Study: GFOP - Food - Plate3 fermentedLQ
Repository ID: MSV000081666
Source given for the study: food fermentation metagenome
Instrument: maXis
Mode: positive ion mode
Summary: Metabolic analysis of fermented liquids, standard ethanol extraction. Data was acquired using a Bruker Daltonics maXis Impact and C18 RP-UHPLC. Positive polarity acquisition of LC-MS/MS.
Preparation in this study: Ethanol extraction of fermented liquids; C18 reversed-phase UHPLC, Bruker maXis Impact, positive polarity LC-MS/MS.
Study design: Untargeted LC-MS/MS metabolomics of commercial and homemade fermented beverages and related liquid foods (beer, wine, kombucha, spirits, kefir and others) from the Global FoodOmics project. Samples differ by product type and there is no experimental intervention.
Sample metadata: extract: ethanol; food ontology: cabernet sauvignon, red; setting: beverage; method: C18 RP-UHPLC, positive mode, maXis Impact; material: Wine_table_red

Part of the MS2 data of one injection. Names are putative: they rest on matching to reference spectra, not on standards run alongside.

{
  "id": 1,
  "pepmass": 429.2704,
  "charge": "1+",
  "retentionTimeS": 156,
  "data": [[70.065,0.076,"C4H8N+"],[86.097,0.235,"C5H12N+"],[123.044,0.127,"C7H7O2+"],[147.045,0.047],[153.055,0.052,"C8H9O3+"],[165.054,0.274,"C9H9O3+"],[199.180,0.175,"C11H23N2O+"],[200.184,0.053],[203.102,1.000,"C8H15N2O4+"],[204.106,0.081],[205.103,0.042],[207.063,0.133,"C11H11O4+"],[281.084,0.038],[317.104,0.265],[427.193,0.049]]
}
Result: C20H37N4O6+; most likely C20H36N4O6 as [M+H]+. No structure assigned. Likely class: Polypeptides. Estimated probability 0.96.

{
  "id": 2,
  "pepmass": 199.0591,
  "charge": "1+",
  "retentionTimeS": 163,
  "data": [[77.039,0.058,"C6H5+"],[95.048,0.083,"C6H7O+"],[97.026,0.053],[105.044,0.132],[111.044,0.049,"C6H7O2+ loss of C3H4O3"],[120.018,0.054],[121.029,0.049],[121.045,0.064],[125.023,0.709,"C6H5O3+ loss of C3H6O2"],[140.046,1.000],[181.049,0.092,"C9H9O4+ loss of H2O"]]
}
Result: Level 3: C9H10O5 | [M+H]+ | Syringic acid or isomer | COc1cc(C(=O)O)cc(OC)c1O. Class: Benzene and substituted derivatives.

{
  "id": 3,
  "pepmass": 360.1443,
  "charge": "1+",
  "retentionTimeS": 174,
  "data": [[86.095,0.053,"C5H12N+"],[105.034,0.060,"C7H5O+"],[123.044,0.162,"C7H7O2+"],[137.061,0.037],[147.043,0.158,"C9H7O2+"],[149.009,0.034],[163.075,0.269,"C10H11O2+"],[165.053,0.110,"C9H9O3+"],[173.063,0.040],[177.058,0.031],[179.070,0.070,"C10H11O3+"],[190.085,0.107,"C11H12NO2+"],[191.070,1.000,"C11H11O3+"],[192.074,0.087],[203.069,0.045,"C12H11O3+"],[208.096,0.747,"C11H14NO3+"],[209.100,0.042],[221.083,0.043],[325.105,0.034],[343.118,0.033]]
}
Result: C19H22NO6+; most likely C19H21NO6 as [M+H]+. No structure assigned. Likely class: Flavonoids. Estimated probability 0.97.
Structure candidates for C19H21NO6 [M+H]+, most likely first: Oc1ccc(C2Oc3cc(O)c(C4CCCN4)c(O)c3CC2O)cc1O (in silico) (12%); Oc1ccc(C2Oc3c(c(O)cc(O)c3C3CCCN3)CC2O)cc1O (in silico) (3%); not listed (85%)

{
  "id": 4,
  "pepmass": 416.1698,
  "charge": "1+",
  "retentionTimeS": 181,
  "data": [[86.059,0.035],[91.053,0.036],[123.042,0.222,"C7H7O2+"],[126.090,0.385,"C7H12NO+"],[127.094,0.034],[137.058,0.037],[147.044,0.158,"C9H7O2+"],[149.061,0.033],[151.036,0.054],[163.038,0.049,"C9H7O3+"],[163.075,0.257,"C10H11O2+"],[165.055,0.138,"C9H9O3+"],[173.060,0.138,"C11H9O2+"],[175.076,0.061],[177.053,0.068,"C10H9O3+"],[181.049,0.118,"C9H9O4+"],[191.069,1.000,"C11H11O3+"],[192.075,0.064],[207.063,0.036],[246.112,0.285,"C14H16NO3+"],[247.115,0.047],[263.020,0.053],[264.121,0.608,"C14H18NO4+"],[265.127,0.099],[325.105,0.102,"C19H17O5+ loss of C3H9NO2"],[343.116,0.094,"C19H19O6+ loss of C3H7NO"],[398.159,0.049,"C22H24NO6+ loss of H2O"],[416.167,0.223,"C22H26NO7+ precursor"]]
}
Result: C22H26NO7+; most likely C22H25NO7 as [M+H]+. No structure assigned. Likely class: Flavonoids. Estimated probability 0.94.

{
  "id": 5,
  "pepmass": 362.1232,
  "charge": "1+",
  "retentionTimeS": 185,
  "data": [[207.079,0.287,"C15H11O+"],[208.081,0.049],[211.076,0.093,"C14H11O2+"],[216.089,0.039],[217.066,0.035],[221.058,0.055,"C15H9O2+"],[223.074,0.105,"C15H11O2+"],[235.074,1.000,"C16H11O2+"],[236.078,0.122],[237.087,0.050],[239.070,0.381,"C15H11O3+"],[240.073,0.042],[253.085,0.640,"C16H13O3+"],[254.091,0.067],[257.082,0.093],[263.071,0.096,"C17H11O3+ loss of CH9NO4"],[281.080,0.227,"C17H13O4+ loss of CH7NO3"],[282.085,0.034],[285.076,0.037],[299.091,0.269,"C17H15O5+ loss of CH5NO2"],[300.095,0.039],[316.117,0.035],[362.124,0.062,"C18H20NO7+ precursor"]]
}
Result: Ion formula C18H20NO7+; adduct and structure open. Estimated probability 1.00.

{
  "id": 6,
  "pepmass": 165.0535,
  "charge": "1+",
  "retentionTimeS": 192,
  "data": [[77.041,0.065],[91.053,0.801,"C7H7+ loss of C2H2O3"],[92.059,0.037],[95.048,0.103,"C6H7O+ loss of C3H2O2"],[119.048,1.000,"C8H7O+ loss of CH2O2"],[120.055,0.077],[129.047,0.036],[147.042,0.447,"C9H7O2+ loss of H2O"],[148.049,0.080]]
}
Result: Ion formula C9H9O3+; adduct and structure open. Likely class: Cinnamic acids and derivatives. Estimated probability 1.00.

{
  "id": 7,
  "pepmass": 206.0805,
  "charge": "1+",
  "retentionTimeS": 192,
  "data": [[91.054,0.032,"C7H7+"],[115.053,0.145,"C9H7+ loss of C2H5NO3"],[117.056,0.129],[118.064,0.591,"C8H8N+ (*c1c[nH]c2ccccc12)"],[119.067,0.038],[130.064,1.000,"C9H8N+ indolylmethyl (quinolinium)"],[131.070,0.165],[132.080,0.195,"C9H10N+ (*Cc1c[nH]c2ccccc12)"],[142.064,0.174,"C10H8N+ loss of CH2O2 + H2O"],[143.071,0.176],[144.080,0.125,"C10H10N+ loss of CH2O3"],[146.059,0.185,"C9H8NO+ loss of C2H4O2"],[160.074,0.110,"C10H10NO+ loss of CH2O2"],[170.059,0.250,"C11H8NO+ loss of 2 H2O"],[188.069,0.094,"C11H10NO2+ loss of H2O"]]
}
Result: C11H11NO3, seen as [M+H]+. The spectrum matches Indolelactic acid, O=C(O)C(O)Cc1c[nH]c2ccccc12 (MSI level 2). Class: Indoles and derivatives.

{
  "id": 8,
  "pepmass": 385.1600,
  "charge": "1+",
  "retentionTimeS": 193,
  "data": [[95.085,0.044,"C7H11+"],[118.064,0.143,"C8H8N+"],[123.079,0.045,"C8H11O+"],[130.064,0.244,"C9H8N+"],[132.080,0.047,"C9H10N+"],[144.079,0.074,"C10H10N+"],[145.047,0.040],[146.059,0.259,"C9H8NO+"],[147.062,0.032],[149.094,0.039],[160.075,0.599,"C10H10NO+"],[161.079,0.052],[170.059,0.099,"C11H8NO+"],[188.070,0.611,"C11H10NO2+"],[189.074,0.069],[206.080,1.000,"C11H12NO3+"],[207.084,0.115],[207.136,0.035],[304.050,0.065],[322.062,0.036]]
}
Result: C17H25N2O8+; most likely C17H21NO8 as [M+NH4]+. No structure assigned. Likely class: Indoles and derivatives. Estimated probability 0.97.
Structure candidates for C17H21NO8 [M+NH4]+, most likely first: O=C(O)C(Cc1c[nH]c2ccccc12)OC1OC(CO)C(O)C(O)C1O (in silico) (12%); not listed (88%)

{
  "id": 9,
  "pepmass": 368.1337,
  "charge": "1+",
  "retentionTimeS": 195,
  "data": [[118.064,0.222,"C8H8N+"],[130.064,0.385,"C9H8N+"],[131.067,0.041],[132.080,0.108,"C9H10N+"],[143.074,0.049],[144.080,0.184,"C10H10N+"],[146.059,0.305,"C9H8NO+"],[156.080,0.093,"C11H10N+"],[158.059,0.038],[160.075,0.640,"C10H10NO+"],[161.078,0.052],[170.059,0.189,"C11H8NO+"],[172.074,0.220,"C11H10NO+"],[184.076,0.089,"C12H10NO+"],[188.070,0.562,"C11H10NO2+"],[189.073,0.060],[202.085,0.113,"C12H12NO2+"],[206.080,1.000,"C11H12NO3+"],[207.083,0.065],[218.081,0.087,"C12H12NO3+"],[226.084,0.034],[230.079,0.053,"C13H12NO3+"],[248.090,0.149,"C13H14NO4+"],[256.096,0.033],[257.104,0.054],[332.112,0.062,"C17H18NO6+ loss of 2 H2O"]]
}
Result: C17H22NO8+; most likely C17H21NO8 as [M+H]+. No structure assigned. Estimated probability 1.00.
Structure candidates for C17H21NO8 [M+H]+, most likely first: O=C(O)C(O)Cc1cn(C2OC(CO)C(O)C(O)C2O)c2ccccc12 (in silico) (17%); not listed (83%)

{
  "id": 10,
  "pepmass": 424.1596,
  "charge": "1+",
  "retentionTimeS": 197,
  "data": [[100.076,0.031],[114.054,0.040,"C5H8NO2+"],[119.048,0.070,"C8H7O+"],[128.070,0.090,"C6H10NO2+"],[147.043,1.000,"C9H7O2+"],[148.046,0.102],[178.085,0.183,"C10H12NO2+"],[180.100,0.061,"C10H14NO2+"],[196.096,0.085,"C10H14NO3+"],[214.107,0.034],[219.064,0.060,"C12H11O4+"],[224.091,0.320,"C11H14NO4+"],[225.094,0.036],[232.119,0.032],[242.102,0.132,"C11H16NO5+"],[260.112,0.093,"C11H18NO6+"],[360.143,0.107,"C19H22NO6+ loss of CH2O2 + H2O"],[361.149,0.035],[378.155,0.077,"C19H24NO7+ loss of CH2O2"],[388.139,0.183,"C20H22NO7+ loss of 2 H2O"],[389.140,0.035],[406.147,0.079,"C20H24NO8+ loss of H2O"]]
}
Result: C20H26NO9+; most likely C20H25NO9 as [M+H]+. No structure assigned. Estimated probability 0.99.
Structure candidates for C20H25NO9 [M+H]+, most likely first: O=C(C=Cc1ccc(O)cc1)OCC1OC(O)(CN2CCCC2C(=O)O)C(O)C1O (in silico) (10%); O=C(C=Cc1ccc(O)cc1)OC1COC(O)(CN2CCCC2C(=O)O)C(O)C1O (in silico) (4%); not listed (86%)

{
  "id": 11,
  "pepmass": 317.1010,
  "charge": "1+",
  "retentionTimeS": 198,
  "data": [[105.033,0.072],[123.043,0.332,"C7H7O2+"],[143.048,0.032,"C10H7O+"],[147.043,0.239,"C9H7O2+"],[149.059,0.278,"C9H9O2+"],[153.053,0.049,"C8H9O3+"],[161.057,0.035],[165.054,1.000,"C9H9O3+"],[166.056,0.118],[179.069,0.060,"C10H11O3+"],[189.056,0.032],[207.064,0.116,"C11H11O4+"]]
}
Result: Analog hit: 3`,4,4`,5,7-Pentahydroxyflavan | Oc1cc(O)c2c(c1)OC(c1ccc(O)c(O)c1)CC2O | [M+H]+ | delta +26.0157 | +C2H2. Ion C17H17O6+, neutral C17H16O6. The scaffold is a hypothesis.

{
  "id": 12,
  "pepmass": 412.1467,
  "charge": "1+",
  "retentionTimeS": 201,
  "data": [[136.061,0.077,"C5H6N5+"],[162.077,0.148,"C7H8N5+"],[188.056,0.136],[189.058,0.031],[191.070,0.078,"C11H11O3+"],[192.052,0.039],[206.065,0.105],[220.081,0.082],[234.061,0.052],[234.099,0.047],[252.073,0.102],[262.092,0.073],[264.122,0.078],[280.103,1.000,"C11H14N5O4+"],[281.107,0.131],[412.148,0.055,"C16H22N5O8+ precursor"]]
}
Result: C16H22N5O8+; most likely C16H21N5O8 as [M+H]+. No structure assigned. Likely class: Purine nucleosides. Estimated probability 0.98.
Structure candidates for C16H21N5O8 [M+H]+, most likely first: CCOC(=O)CC(Nc1ncnc2c1ncn2C1OC(CO)C(O)C1O)C(=O)O (in silico) (17%); CCOC(=O)C(CC(=O)O)Nc1ncnc2c1ncn2C1OC(CO)C(O)C1O (in silico) (5%); not listed (78%)

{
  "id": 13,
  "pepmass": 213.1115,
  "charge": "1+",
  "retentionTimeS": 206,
  "data": [[79.054,0.035],[91.054,0.061,"C7H7+"],[95.049,0.044,"C6H7O+"],[103.053,0.140,"C8H7+"],[105.043,0.058],[105.068,0.087],[106.041,0.034],[107.048,0.233,"C7H7O+"],[115.054,0.049,"C9H7+ loss of C2H10O4"],[120.055,0.052],[122.032,0.032],[123.043,0.177,"C7H7O2+ loss of C4H10O2"],[124.051,0.058],[134.035,0.034],[135.080,0.146,"C9H11O+ loss of C2H6O3"],[137.059,0.081,"C8H9O2+ loss of C3H8O2"],[139.037,0.051],[147.044,0.050,"C9H7O2+ loss of C2H10O2"],[151.040,0.071],[152.046,0.101],[154.062,0.068],[163.074,0.091,"C10H11O2+ loss of CH6O2"],[165.054,0.041,"C9H9O3+ loss of C2H8O"],[167.070,1.000,"C9H11O3+ loss of C2H6O"],[168.073,0.078],[180.079,0.053]]
}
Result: C11H17O4+; most likely C11H16O4 as [M+H]+. No structure assigned. Likely class: Phenols. Estimated probability 0.99.

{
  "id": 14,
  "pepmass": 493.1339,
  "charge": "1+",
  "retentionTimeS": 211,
  "data": [[319.044,1.000,"C15H11O8+"],[320.047,0.127],[331.081,0.204,"C17H15O7+"],[332.082,0.036]]
}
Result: Ion formula C23H25O12+; adduct and structure open. Another ion of the same compound would help confirm this. Estimated probability 0.93.

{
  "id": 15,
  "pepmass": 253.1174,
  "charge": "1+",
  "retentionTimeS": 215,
  "data": [[133.074,0.081,"C8H9N2+"],[145.074,0.039],[146.083,0.043],[147.091,0.916,"C9H11N2+"],[148.096,0.109],[161.071,0.043,"C9H9N2O+ loss of C3H8O3"],[161.107,1.000,"C10H13N2+ loss of C2H4O4"],[162.112,0.169],[165.101,0.119,"C9H13N2O+ loss of C3H4O3"],[175.085,0.144,"C10H11N2O+ loss of C2H6O3"],[189.101,0.132,"C11H13N2O+ loss of CH2O2 + H2O"],[193.096,0.073,"C10H13N2O2+ loss of C2H4O2"],[207.112,0.645,"C11H15N2O2+ loss of CH2O2"],[208.115,0.068],[217.096,0.128,"C12H13N2O2+ loss of 2 H2O"],[235.107,0.940,"C12H15N2O3+ loss of H2O"],[236.110,0.089],[253.117,0.034,"C12H17N2O4+ precursor"]]
}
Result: C12H17N2O4+; most likely C12H16N2O4 as [M+H]+. No structure assigned. Likely class: Diazines. Estimated probability 1.00.
Structure candidates for C12H16N2O4 [M+H]+, most likely first: 3-ethyl-2,5-pyrazinedipropanoic acid, CCc1nc(CCC(=O)O)cnc1CCC(=O)O (43%); Cc1nc(CCC(=O)O)c(C)nc1CCC(=O)O (11%); O=C(O)CCCc1cnc(CCCC(=O)O)cn1 (in silico) (3%); not listed (43%)

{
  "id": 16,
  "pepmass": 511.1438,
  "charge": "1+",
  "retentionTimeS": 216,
  "data": [[139.038,0.106,"C7H7O3+"],[181.049,1.000,"C9H9O4+"],[182.052,0.102],[195.029,0.076,"C9H7O5+"],[221.043,0.040,"C11H9O5+"],[223.059,0.306,"C11H11O5+"],[224.062,0.044],[263.054,0.043,"C13H11O6+"],[301.070,0.053,"C16H13O6+"],[329.065,0.334,"C17H13O7+"],[330.067,0.050],[331.080,0.039],[347.075,0.135,"C17H15O8+"],[349.091,0.120,"C17H17O8+"]]
}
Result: C23H27O13+; most likely C23H26O13 as [M+H]+. No structure assigned. Estimated probability 0.96.

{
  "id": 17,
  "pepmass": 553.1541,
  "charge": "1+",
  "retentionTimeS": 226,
  "data": [[127.038,0.040,"C6H7O3+"],[139.038,0.075,"C7H7O3+"],[181.049,1.000,"C9H9O4+"],[182.052,0.087],[187.059,0.053,"C8H11O5+"],[195.027,0.086,"C9H7O5+"],[195.065,0.032],[223.059,0.569,"C11H11O5+"],[224.062,0.094],[247.059,0.056,"C13H11O5+"],[331.082,0.082,"C17H15O7+"],[349.092,0.230,"C17H17O8+"],[350.093,0.052]]
}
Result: C25H29O14+; most likely C25H28O14 as [M+H]+. No structure assigned. Estimated probability 0.98.

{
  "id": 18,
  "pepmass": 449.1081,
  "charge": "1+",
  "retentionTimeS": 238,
  "data": [[123.043,0.150,"C7H7O2+"],[129.051,0.053],[137.023,0.082,"C7H5O3+"],[149.023,0.058,"C8H5O3+"],[153.015,0.126],[163.038,0.086,"C9H7O3+"],[165.013,0.063],[165.050,0.062],[181.047,0.096],[191.034,0.460],[195.029,0.101],[259.058,0.164,"C14H11O5+"],[263.136,0.059],[287.054,1.000,"C15H11O6+"],[288.060,0.198]]
}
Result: Ion formula C21H21O11+; adduct and structure open. Estimated probability 0.99.

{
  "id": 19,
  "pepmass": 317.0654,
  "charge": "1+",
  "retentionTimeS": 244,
  "data": [[105.032,0.129,"C7H5O+"],[121.027,0.023],[128.987,0.025],[139.036,0.041],[149.059,0.386,"C9H9O2+"],[150.063,0.037],[151.038,0.022],[153.018,0.288,"C7H5O4+"],[165.018,0.031,"C8H5O4+"],[177.052,0.026],[189.014,0.023],[228.046,0.078],[229.047,0.137,"C13H9O4+ loss of C3H4O3"],[245.043,0.043,"C13H9O5+ loss of C3H4O2"],[246.053,0.055],[257.041,0.080,"C14H9O5+ loss of C2H4O2"],[258.047,0.031],[259.025,0.028],[273.039,0.080,"C14H9O6+ loss of C2H4O"],[274.047,0.210],[275.046,0.027],[285.040,0.161],[286.046,0.054],[302.042,0.645],[303.046,0.115],[317.064,1.000,"C16H13O7+ precursor"]]
}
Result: Ion formula C16H13O7+; adduct and structure open. Likely class: Flavonoids. Estimated probability 1.00.

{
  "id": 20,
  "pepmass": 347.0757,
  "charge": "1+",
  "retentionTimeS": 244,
  "data": [[139.039,0.060,"C7H7O3+"],[153.019,0.194],[153.054,0.107,"C8H9O3+"],[165.018,0.064,"C8H5O4+"],[177.090,0.040],[181.048,0.080,"C9H9O4+"],[231.066,0.064],[241.048,0.049,"C14H9O4+"],[244.035,0.040],[258.049,0.166],[259.058,0.180,"C14H11O5+ loss of C3H4O3"],[269.044,0.061,"C15H9O5+ loss of C2H6O3"],[283.022,0.059],[284.029,0.060],[285.037,0.114,"C15H9O6+ loss of C2H6O2"],[286.046,0.269],[287.054,0.405,"C15H11O6+ loss of C2H4O2"],[288.059,0.101],[289.035,0.064,"C14H9O7+ loss of C3H6O"],[291.086,0.084,"C15H15O6+ loss of C2O2"],[302.039,0.052],[303.048,0.131,"C15H11O7+ loss of C2H4O"],[314.040,0.090],[315.051,0.135],[316.053,0.073],[331.046,0.279],[332.050,0.223],[347.076,1.000,"C17H15O8+ precursor"]]
}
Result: [M+H]+ of C17H14O8: Syringetin, COc1cc(-c2oc3cc(O)cc(O)c3c(=O)c2O)cc(OC)c1O, or an isomer much like it. Likely class: Flavonoids. Estimated probability 0.99.
Structure candidates for C17H14O8 [M+H]+, most likely first: Syringetin, COc1cc(-c2oc3cc(O)cc(O)c3c(=O)c2O)cc(OC)c1O (14%); not listed (86%)

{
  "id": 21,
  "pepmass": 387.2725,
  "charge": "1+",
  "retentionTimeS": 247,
  "data": [[178.120,0.195,"C9H17NNaO+"],[205.130,1.000,"C10H18N2NaO+"],[206.134,0.109]]
}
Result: Ion formula C20H36N4NaO2+; adduct and structure open. Estimated probability 0.98.

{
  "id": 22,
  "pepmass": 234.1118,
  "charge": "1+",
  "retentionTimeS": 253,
  "data": [[115.054,0.081,"C9H7+"],[117.056,0.180],[118.064,1.000,"C8H8N+"],[119.071,0.031],[130.065,0.417,"C9H8N+"],[131.069,0.151],[132.079,0.569,"C9H10N+"],[133.083,0.037],[142.064,0.171,"C10H8N+ loss of C3H8O3"],[143.072,0.390],[144.079,0.154],[146.059,0.108,"C9H8NO+ loss of C4H8O2"],[160.075,0.483,"C10H10NO+ loss of C3H6O2"],[170.059,0.305,"C11H8NO+ loss of C2H8O2"],[171.061,0.033],[174.088,0.069],[188.071,0.047],[216.100,0.069,"C13H14NO2+ loss of H2O"]]
}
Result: C13H16NO3+; most likely C13H15NO3 as [M+H]+. No structure assigned. Likely class: Indoles and derivatives. Estimated probability 1.00.
Structure candidates for C13H15NO3 [M+H]+, most likely first: ethyl 2-hydroxy-3-(1H-indol-2-yl)propanoate, CCOC(=O)C(O)Cc1cc2ccccc2[nH]1 (17%); ethyl 2-hydroxy-3-(1H-indol-3-yl)propanoate, CCOC(=O)C(O)Cc1c[nH]c2ccccc12 (in silico) (12%); not listed (71%)
